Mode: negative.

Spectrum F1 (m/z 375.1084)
strong (>30%): 215.1075 [C14H15O2- (C5H4O6 lost)] 259.0973 [C15H15O4- (C4H4O4 lost)]
medium (5-30%): 59.0138 [C2H3O2-] 71.0138 [C3H3O2-] 115.0038 [C4H3O4-] 133.0144 [C4H5O5-] 161.0247 [C9H5O3-] 172.0531 [C11H8O2-•] 233.1183 260.1006
weak (<5%): 135.0455 [C8H7O2-] 158.0374 173.0607 [C11H9O2-] 186.0682 299.0920
Assignment: C19H19O8-; most likely C19H20O8 as [M-H]-. No structure assigned. Estimated probability 0.96. Collision energy 27.5.

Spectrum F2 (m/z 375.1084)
strong (>30%): 59.0138 [C2H3O2-] 215.1076 [C14H15O2- (C5H4O6 lost)] 259.0974 [C15H15O4- (C4H4O4 lost)]
medium (5-30%): 71.0138 [C3H3O2-] 115.0036 [C4H3O4-] 133.0143 [C4H5O5-] 135.0453 [C8H7O2-] 161.0245 [C9H5O3-] 171.1027 172.0528 [C11H8O2-•] 233.1184 260.1006
weak (<5%): 73.0295 [C3H5O2-] 101.0244 [C4H5O3-] 127.1132 158.0372 186.0686
Assignment: C19H19O8-; most likely C19H20O8 as [M-H]-. No structure assigned. Estimated probability 0.96. Collision energy 27.5.

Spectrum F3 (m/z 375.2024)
strong (>30%): 59.0138 [C2H3O2-]
medium (5-30%): 71.0138 [C3H3O2-]
weak (<5%): 101.0244 [C4H5O3-] 161.0457 [C6H9O5-]
Assignment: Composition C18H31O8-; not identified further. Estimated probability 1.00. Collision energy 27.5.

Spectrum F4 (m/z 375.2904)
strong (>30%): 375.2903 [precursor]
medium (5-30%): 329.2849 [C23H37O- (CH2O2 lost)] 331.3007 [C23H39O- (CO2 lost)]
weak (<5%): 313.2536 [C22H33O- (C2H6O2 lost)] 330.2873 332.3048
Assignment: Composition C24H39O3-; not identified further. Estimated probability 1.00. Collision energy 27.5.

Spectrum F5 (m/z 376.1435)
strong (>30%): 98.0247 [C4H4NO2-] 152.0353 [C7H6NO3-] 161.1006 [C8H17OS-] 196.0251 [C8H6NO5- (C8H20O2S lost)]
medium (5-30%): 82.0298 [C4H4NO-] 83.0138 [C4H3O2-] 96.0455 [C5H6NO-] 98.0610 [C5H8NO-] 108.0456 [C6H6NO-] 124.0404 [C6H6NO2-] 126.0561 [C6H8NO2-] 168.0303 [C7H6NO4-] 170.0459 [C7H8NO4-] 214.0355 [C8H8NO6- (C8H18OS lost)] 358.1330 [C16H24NO6S- (H2O lost)] 376.1434 [precursor]
weak (<5%): 59.0137 [C2H3O2-] 71.0503 [C4H7O-] 80.0505 [C5H6N-] 83.0503 [C5H7O-] 197.0279
Assignment: Ion C16H26NO7S-; neutral C16H27NO7S, RDBE 4; structure open. Collision energy 27.5.

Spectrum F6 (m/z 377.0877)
strong (>30%): 135.0453 [C8H7O2-] 161.0244 [C9H5O3-] 179.0350 [C9H7O4- (C9H10O5 lost)]
medium (5-30%): 59.0137 [C2H3O2-] 93.0346 [C6H5O-] 109.0295 [C6H5O2-] 111.0451 [C6H7O2-] 117.0347 [C8H5O-] 119.0502 [C8H7O-] 121.0297 [C7H5O2-] 133.0296 [C8H5O2-] 134.0375 137.0243 [C7H5O3-] 145.0296 [C9H5O2-] 163.0402 [C9H7O3-] 211.0764 [C14H11O2- (C4H6O7 lost)] 255.0302 255.0660 [C15H11O4- (C3H6O5 lost)] 271.0245 273.0766 [C15H13O5- (C3H4O4 lost)] 300.0274 [C15H8O7-•] 317.0664 377.0874 [precursor]
weak (<5%): 71.0138 [C3H3O2-] 136.0482 209.0616 [C14H9O2- (C4H8O7 lost)] 229.0868 [C14H13O3- (C4H4O6 lost)] 301.0319
Assignment: Composition C18H17O9-; not identified further. Estimated probability 1.00. Collision energy 27.5.

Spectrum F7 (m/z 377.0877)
strong (>30%): 135.0453 [C8H7O2-] 179.0350 [C9H7O4- (C9H10O5 lost)]
medium (5-30%): 93.0346 [C6H5O-] 133.0296 [C8H5O2-] 134.0375 137.0245 [C7H5O3-] 155.0350 [C7H7O4-] 161.0245 [C9H5O3-] 211.0764 [C14H11O2- (C4H6O7 lost)] 255.0662 [C15H11O4- (C3H6O5 lost)]
weak (<5%): 111.0452 [C6H7O2-] 136.0486 180.0386
Assignment: C18H17O9-; most likely C18H18O9 as [M-H]-. No structure assigned. Estimated probability 0.99. Collision energy 27.5.

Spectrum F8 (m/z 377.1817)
strong (>30%): 59.0138 [C2H3O2-] 155.1078 [C9H15O2-]
Assignment: Composition C17H29O9-; not identified further. Estimated probability 0.98. Collision energy 27.5.

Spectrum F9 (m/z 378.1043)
strong (>30%): 61.9883
weak (<5%): 59.0140 [C2H3O2-]
Assignment: Precursor ion composition C14H20NO11-; no structure assigned. Collision energy 27.5.

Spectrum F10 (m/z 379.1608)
strong (>30%): 59.0138 [C2H3O2-] 71.0138 [C3H3O2-] 89.0245 [C3H5O3-] 101.0244 [C4H5O3-] 149.0455 [C5H9O5-] 379.1608 [precursor]
medium (5-30%): 73.0294 [C3H5O2-] 85.0295 [C4H5O2-] 99.0089 [C4H3O3-] 99.9259 113.0245 [C5H5O3-] 115.9209 116.9286 119.0351 [C4H7O4-] 131.0351 [C5H7O4-] 161.0455 [C6H9O5-] 179.0564 [C6H11O6-] 191.0563 [C7H11O6- (C9H16O4 lost)]
weak (<5%): 72.9930 [C2HO3-] 125.0246 [C6H5O3-] 135.0454 [C8H7O2-] 157.0871 [C8H13O3-] 217.1083 [C10H17O5- (C6H10O5 lost)] 247.1175
Assignment: Composition C16H27O10-; not identified further. Estimated probability 1.00. Collision energy 27.5.

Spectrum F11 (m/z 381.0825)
strong (>30%): 177.0192 [C9H5O4-]
medium (5-30%): 133.0296 [C8H5O2-]
weak (<5%): 105.0346 [C7H5O-] 178.0226
Assignment: C17H17O10-; most likely C17H18O10 as [M-H]-. No structure assigned. Estimated probability 0.99. Collision energy 27.5.
Ranked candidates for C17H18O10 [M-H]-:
- CC(=O)OCC1OC(Oc2cc3oc(=O)ccc3cc2O)C(O)C(O)C1O (in silico) 9%
- CC(=O)OCC1OC(Oc2c(O)ccc3ccc(=O)oc23)C(O)C(O)C1O 4%
- none of these 87%

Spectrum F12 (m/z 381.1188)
strong (>30%): 71.0138 [C3H3O2-] 121.0295 [C7H5O2-] 381.1197 [precursor]
medium (5-30%): 59.0138 [C2H3O2-] 73.0295 [C3H5O2-] 83.0138 [C4H3O2-] 85.0295 [C4H5O2-] 87.0451 [C4H7O2-] 89.0245 [C3H5O3-] 89.0609 [C4H9O2-] 95.0139 [C5H3O2-] 101.0244 [C4H5O3-] 113.0245 [C5H5O3-] 135.0450 [C8H7O2-] 233.1028 [C10H17O6- (C8H4O3 lost)]
weak (<5%): 125.0244 [C6H5O3-] 161.0456 [C6H9O5-] 237.0771 [C12H13O5- (C6H8O4 lost)]
Assignment: C18H21O9-; most likely C18H22O9 as [M-H]-. No structure assigned. Estimated probability 0.99. Collision energy 27.5.

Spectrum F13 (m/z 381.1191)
strong (>30%): 71.0138 [C3H3O2-] 121.0296 [C7H5O2-] 125.0608 [C7H9O2-] 135.0453 [C8H7O2-] 381.1190 [precursor]
medium (5-30%): 57.0345 [C3H5O-] 59.0138 [C2H3O2-] 69.0345 [C4H5O-] 73.0295 [C3H5O2-] 83.0139 [C4H3O2-] 85.0295 [C4H5O2-] 87.0452 [C4H7O2-] 89.0245 [C3H5O3-] 89.0608 [C4H9O2-] 95.0138 [C5H3O2-] 97.0295 [C5H5O2-] 101.0245 [C4H5O3-] 107.0503 [C7H7O-] 113.0246 [C5H5O3-] 125.0246 [C6H5O3-] 153.0919 [C9H13O2-] 185.1545 199.1708 233.1031 [C10H17O6- (C8H4O3 lost)] 237.0766 [C12H13O5- (C6H8O4 lost)] 243.1964
weak (<5%): 91.0553 [C7H7-] 112.0167
Assignment: C18H21O9-; most likely C18H22O9 as [M-H]-. No structure assigned. Estimated probability 0.95. Collision energy 27.5.

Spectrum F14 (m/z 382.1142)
strong (>30%): 134.0612 [C8H8NO-] 178.0509 [C9H8NO3-]
medium (5-30%): 106.0663 [C7H8N-] 192.0665 [C10H10NO3- (C7H10O6 lost)] 220.0615 [C11H10NO4- (C6H10O5 lost)]
weak (<5%): 135.0646
Assignment: C17H20NO9-; most likely C17H21NO9 as [M-H]-. No structure assigned. Estimated probability 0.71. Collision energy 27.5.

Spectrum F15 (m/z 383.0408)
strong (>30%): 251.0347 311.0559 [C17H11O6- (C2O3 lost)] 355.0456 383.0405 [precursor]
medium (5-30%): 59.0138 69.9364 71.0139 [C3H3O2-] 179.0349 195.0451 [C13H7O2- (C6H4O7 lost)] 207.0454 217.0140 223.0398 224.0478 [C14H8O3-•] 235.0404 252.0417 267.0660 [C16H11O4- (C3O5 lost)] 279.0298 307.0239 323.0208 337.0352 351.0155
weak (<5%): 180.0574 201.0192 295.0250 296.0324 339.0501 356.0487 365.0308
Assignment: Composition C19H11O9-; not identified further. Estimated probability 1.00. Collision energy 27.5.

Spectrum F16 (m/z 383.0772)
strong (>30%): 121.0295 [C7H5O2-]
medium (5-30%): 59.0138 [C2H3O2-] 191.0352 [C10H7O4- (C10H8O4 lost)] 225.0555 [C14H9O3- (C6H6O5 lost)] 295.0609 [C17H11O5- (C3H4O3 lost)] 311.0926 [C18H15O5- (C2O3 lost)] 313.0719 [C17H13O6- (C3H2O2 lost)] 339.0876 [C19H15O6- (CO2 lost)] 383.0771 [precursor]
weak (<5%): 122.0330 181.0659 [C13H9O-]
Assignment: C20H15O8-; most likely C20H16O8 as [M-H]-. No structure assigned. Estimated probability 0.95. Collision energy 27.5.
Ranked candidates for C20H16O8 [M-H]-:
- O=C1OCCOC(=O)c2ccc(cc2)C(=O)OCCOC(=O)c2ccc1cc2 34%
- O=C1OCCOC(=O)c2ccccc2C(=O)OCCOC(=O)c2ccccc21 15%
- O=C1OCCOC(=O)c2cccc(c2)C(=O)OCCOC(=O)c2cccc1c2 9%
- none of these 42%

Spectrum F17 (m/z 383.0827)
strong (>30%): 191.0560 [C7H11O6- (C6H8O7 lost)]
medium (5-30%): 85.0292 [C4H5O2-]
weak (<5%): 192.0597
Assignment: Tentative composition C13H19O13-. Estimated probability 0.65. Collision energy 27.5.

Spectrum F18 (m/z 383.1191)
strong (>30%): 191.0560 [C7H11O6- (C7H12O6 lost)]
medium (5-30%): 85.0294 [C4H5O2-]
weak (<5%): 192.0600
Assignment: Composition C14H23O12-; not identified further. Estimated probability 1.00. Collision energy 27.5.

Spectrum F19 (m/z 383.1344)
strong (>30%): 59.0138 [C2H3O2-] 119.0503 [C8H7O-]
Assignment: C18H23O9-; most likely C18H24O9 as [M-H]-. No structure assigned. Estimated probability 0.82. Collision energy 27.5.

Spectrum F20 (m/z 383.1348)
strong (>30%): 221.0819 [C12H13O4- (C6H10O5 lost)]
medium (5-30%): 71.0502 [C4H7O-] 121.0296 [C7H5O2-] 134.0375 [C8H6O2-•] 147.0087 177.0921 [C11H13O2-] 222.0855
Assignment: C18H23O9-; most likely C18H24O9 as [M-H]-. No structure assigned. Estimated probability 0.97. Collision energy 27.5.

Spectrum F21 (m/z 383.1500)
strong (>30%): 59.0138 [C2H3O2-] 265.0867 [C17H13O3- (C5H10O3 lost)] 353.1028 [C20H17O6- (C2H6 lost)] 368.1262 383.1497 [precursor]
medium (5-30%): 237.0557 [C15H9O3- (C7H14O3 lost)] 237.0918 [C16H13O2- (C6H10O4 lost)] 293.0818 [C18H13O4- (C4H10O2 lost)] 297.1125 325.1080 [C19H17O5- (C3H6O lost)] 354.1064 367.1187 [C21H19O6- (CH4 lost)] 369.1302
weak (<5%): 145.0296 [C9H5O2-] 337.1069 340.1293 352.1321
Assignment: C22H23O6-; most likely C22H24O6 as [M-H]-. No structure assigned. Estimated probability 1.00. Collision energy 27.5.

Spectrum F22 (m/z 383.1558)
strong (>30%): 59.0138 [C2H3O2-] 71.0138 [C3H3O2-] 263.1132
medium (5-30%): 73.0294 [C3H5O2-] 85.0295 [C4H5O2-] 101.0243 [C4H5O3-] 113.0242 [C5H5O3-] 147.0663 [C6H11O4-] 161.0450 [C6H9O5-] 173.0813 291.1082
weak (<5%): 89.0243 [C3H5O3-] 135.0454 [C8H7O2-] 179.0350 [C9H7O4-] 201.0767 [C9H13O5- (C6H14O6 lost)]
Assignment: Composition C15H27O11-; not identified further. Estimated probability 0.98. Collision energy 27.5.

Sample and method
Study organism: Adiantum capillus-veneris
Mass spectrometer: Q Exactive
Dataset: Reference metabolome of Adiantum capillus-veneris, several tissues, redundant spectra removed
